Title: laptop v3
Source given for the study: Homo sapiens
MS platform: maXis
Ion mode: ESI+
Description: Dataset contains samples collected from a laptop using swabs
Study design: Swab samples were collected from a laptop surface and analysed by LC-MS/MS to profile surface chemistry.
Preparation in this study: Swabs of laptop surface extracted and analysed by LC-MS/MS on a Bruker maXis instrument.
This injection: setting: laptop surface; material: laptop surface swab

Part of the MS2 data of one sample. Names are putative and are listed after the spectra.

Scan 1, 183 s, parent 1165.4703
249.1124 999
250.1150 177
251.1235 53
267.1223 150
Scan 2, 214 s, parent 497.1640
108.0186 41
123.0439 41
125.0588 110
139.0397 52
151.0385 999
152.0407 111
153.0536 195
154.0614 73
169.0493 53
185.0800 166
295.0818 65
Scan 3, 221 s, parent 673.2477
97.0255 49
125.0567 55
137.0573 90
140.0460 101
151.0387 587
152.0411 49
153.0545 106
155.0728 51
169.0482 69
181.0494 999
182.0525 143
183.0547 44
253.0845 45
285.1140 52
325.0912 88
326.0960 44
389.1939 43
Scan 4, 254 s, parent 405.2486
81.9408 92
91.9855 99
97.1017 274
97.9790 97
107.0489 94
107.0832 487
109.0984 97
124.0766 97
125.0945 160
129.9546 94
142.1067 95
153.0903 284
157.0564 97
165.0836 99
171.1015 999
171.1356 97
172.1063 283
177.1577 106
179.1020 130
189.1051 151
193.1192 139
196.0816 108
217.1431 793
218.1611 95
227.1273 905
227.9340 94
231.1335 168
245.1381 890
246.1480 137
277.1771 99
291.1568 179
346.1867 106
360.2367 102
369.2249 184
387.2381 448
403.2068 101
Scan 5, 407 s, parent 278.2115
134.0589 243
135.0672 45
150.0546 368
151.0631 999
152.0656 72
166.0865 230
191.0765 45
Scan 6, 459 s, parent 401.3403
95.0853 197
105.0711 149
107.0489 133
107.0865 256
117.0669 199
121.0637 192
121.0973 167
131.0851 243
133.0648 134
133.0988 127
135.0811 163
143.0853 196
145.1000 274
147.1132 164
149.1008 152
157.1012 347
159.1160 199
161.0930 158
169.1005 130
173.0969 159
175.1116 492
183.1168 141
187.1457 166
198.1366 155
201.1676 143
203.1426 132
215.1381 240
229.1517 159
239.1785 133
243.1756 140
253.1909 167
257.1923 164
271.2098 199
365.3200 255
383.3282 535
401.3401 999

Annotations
1 (1165.4703): Ion formula C56H77O26+; adduct and structure open.
Annotated peaks: 267.1223 C14H19O5+; 249.1124 C14H17O4+
Ranked candidates for C28H38O13 [2M+H]+: Lyoniresinol 9'-glucoside, COc1cc(C2c3c(cc(OC)c(O)c3OC)CC(CO)C2COC2OC(CO)C(O)C(O)C2O)cc(OC)c1O: 0.30; Lyoniresinol 9-glucoside, COc1cc(C2c3c(cc(OC)c(O)c3OC)CC(COC3OC(CO)C(O)C(O)C3O)C2CO)cc(OC)c1O: 0.12; COc1cc(C2c3c(cc(OC)c(OC)c3O)CC(COC3OC(CO)C(O)C(O)C3O)C2CO)cc(O)c1OC: 0.03; not listed: 0.55
2 (497.1640): C23H29O12+; most likely C23H28O12 as [M+H]+. No structure assigned. Class: Tannins.
Annotated peaks: 295.0818 C14H15O7+; 185.0800 C9H13O4+; 169.0493 C8H9O4+; 153.0536 C8H9O3+; 151.0385 C8H7O3+; 139.0397 C7H7O3+; 125.0588 C7H9O2+; 123.0439 C7H7O2+
Ranked candidates for C23H28O12 [M+H]+: COc1cc(C(=O)OCC2OC(Oc3cc(OC)c(OC)c(OC)c3)C(O)C(O)C2O)ccc1O: 0.52; not listed: 0.48
3 (673.2477): C34H41O14+; most likely C34H40O14 as [M+H]+. No structure assigned.
Annotated peaks: 389.1939 C22H29O6+; 325.0912 C15H17O8+; 253.0845 C16H13O3+; 181.0494 C9H9O4+; 153.0545 C8H9O3+; 151.0387 C8H7O3+; 140.0460 C7H8O3+•
4 (405.2486): C20H37O8+; most likely C20H36O8 as [M+H]+. No structure assigned.
Annotated peaks: 387.2381 C20H35O7+ (H2O lost); 369.2249 C20H33O6+ (2 H2O lost); 245.1381 C12H21O5+ (C8H16O3 lost); 227.1273 C12H19O4+ (C8H18O4 lost); 217.1431 C11H21O4+ (C9H16O4 lost); 171.1015 C9H15O3+; 153.0903 C9H13O2+; 107.0489 C7H7O+; 97.1017 C7H13+
5 (278.2115): 2-Ethylhexyl 4-(dimethylamino)benzoate, C17H27NO2, [M+H]+, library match (level 2). SMILES CCCCC(CC)COC(=O)c1ccc(N(C)C)cc1 The spectrum does not separate it from Terbucarb (CNC(=O)Oc1c(C(C)(C)C)cc(C)cc1C(C)(C)C).
Annotated peaks: 166.0865 C9H12NO2+ (C8H16 lost); 151.0631 C8H9NO2+•; 150.0546 C8H8NO2+ (C9H20 lost)
6 (401.3403): Ion formula C27H45O2+; adduct and structure open. Class: Steroids and steroid derivatives.
Annotated peaks: 401.3401 C27H45O2+ (precursor); 383.3282 C27H43O+ (H2O lost); 365.3200 C27H41+ (2 H2O lost); 243.1756 C17H23O+ (C10H22O lost); 203.1426 C14H19O+ (C13H26O lost); 183.1168 C14H15+; 175.1116 C12H15O+; 173.0969 C12H13O+; 169.1005 C13H13+; 159.1160 C12H15+; 157.1012 C12H13+; 143.0853 C11H11+; 135.0811 C9H11O+; 133.0648 C9H9O+; 131.0851 C10H11+; 121.0637 C8H9O+; 107.0865 C8H11+; 107.0489 C7H7O+; 95.0853 C7H11+
Ranked candidates for C27H44O2 [M+H]+: alfacalcidol, C=C1C(=CC=C2CCCC3(C)C2CCC3C(C)CCCC(C)C)CC(O)CC1O: 0.19; 7-Oxocholesterol, CC(C)CCCC(C)C1CCC2C3C(=O)C=C4CC(O)CCC4(C)C3CCC12C: 0.11; CC(C)CCCC(C)C1CCC2C3CC4=C5CC(O)CC(O4)C5(C)C3CCC12C: 0.05; not listed: 0.65
